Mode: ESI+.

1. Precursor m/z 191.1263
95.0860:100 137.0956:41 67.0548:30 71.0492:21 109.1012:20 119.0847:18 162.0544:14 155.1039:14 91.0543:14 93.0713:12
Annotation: C9H19O4+; most likely C9H18O4 as [M+H]+. No structure assigned. It comes off at 5.3 min. Collision energy 20.
Ranked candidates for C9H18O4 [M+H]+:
3,8-dihydroxynonanoic acid, CC(O)CCCCC(O)CC(=O)O 8%
3,9-dihydroxynonanoic acid, O=C(O)CC(O)CCCCCCO 3%
something else 89%

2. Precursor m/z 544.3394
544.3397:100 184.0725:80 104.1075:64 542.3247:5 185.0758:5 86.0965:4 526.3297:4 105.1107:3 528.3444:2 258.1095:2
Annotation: Lipid LPC 20:4 (C28H50NO7P, [M+H]+); chains and positions are not fixed. It comes off at 5.6 min. Collision energy 20.

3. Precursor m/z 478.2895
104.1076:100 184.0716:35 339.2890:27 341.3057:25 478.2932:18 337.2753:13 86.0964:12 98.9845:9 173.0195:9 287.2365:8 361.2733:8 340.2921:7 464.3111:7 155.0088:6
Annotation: The ion is C23H45NO7P+. Class: Glycerophospholipids. It comes off at 5.7 min. Collision energy 20.

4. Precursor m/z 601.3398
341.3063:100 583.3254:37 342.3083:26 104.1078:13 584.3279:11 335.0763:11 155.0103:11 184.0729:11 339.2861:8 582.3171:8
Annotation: Lipid LPI 18:0 (C27H53O12P, [M+H]+); chains and positions are not fixed. It comes off at 5.8 min. Collision energy 20.

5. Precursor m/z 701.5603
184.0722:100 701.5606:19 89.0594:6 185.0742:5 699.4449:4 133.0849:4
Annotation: Lipid SM 34:2;O2 (C39H77N2O6P, [M+H]+); chains and positions are not fixed. It comes off at 5.8 min. Collision energy 20.

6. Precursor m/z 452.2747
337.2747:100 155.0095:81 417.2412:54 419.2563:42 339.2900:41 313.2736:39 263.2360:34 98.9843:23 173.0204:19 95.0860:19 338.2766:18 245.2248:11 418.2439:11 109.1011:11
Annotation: The ion is C21H43NO7P+. This ion alone may not settle the call. It comes off at 5.9 min. Collision energy 20.

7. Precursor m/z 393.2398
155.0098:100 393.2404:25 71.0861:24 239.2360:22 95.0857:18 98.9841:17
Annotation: The ion is C19H38O6P+. It comes off at 5.9 min. Collision energy 20.
Ranked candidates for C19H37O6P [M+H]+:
CPA(16:0/0:0), CCCCCCCCCCCCCCCC(=O)OCC1COP(=O)(O)O1 46%
something else 54%

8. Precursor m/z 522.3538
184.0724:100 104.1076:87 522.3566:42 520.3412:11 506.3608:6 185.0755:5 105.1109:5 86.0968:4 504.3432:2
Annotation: The ion is C26H53NO7P+. It comes off at 7.3 min. Collision energy 20.

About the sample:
Sample origin: Homo sapiens
Acquired on: Bruker Impact II QqTOF
Preparation in this study: Serum extracted with methanol and methyl tert-butyl ether, polar phase reconstituted in acetonitrile/water; HILIC (SeQuant ZIC-pHILIC) LC-MS/MS on Bruker Impact II QqTOF, data-dependent acquisition, positive mode.
Clinical group: compensated NAFLD-related cirrhosis
Method: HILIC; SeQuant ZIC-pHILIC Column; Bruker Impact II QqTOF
Material: serum
This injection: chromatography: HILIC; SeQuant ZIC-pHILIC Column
Data set: Cirrhosis-related metabolomics study
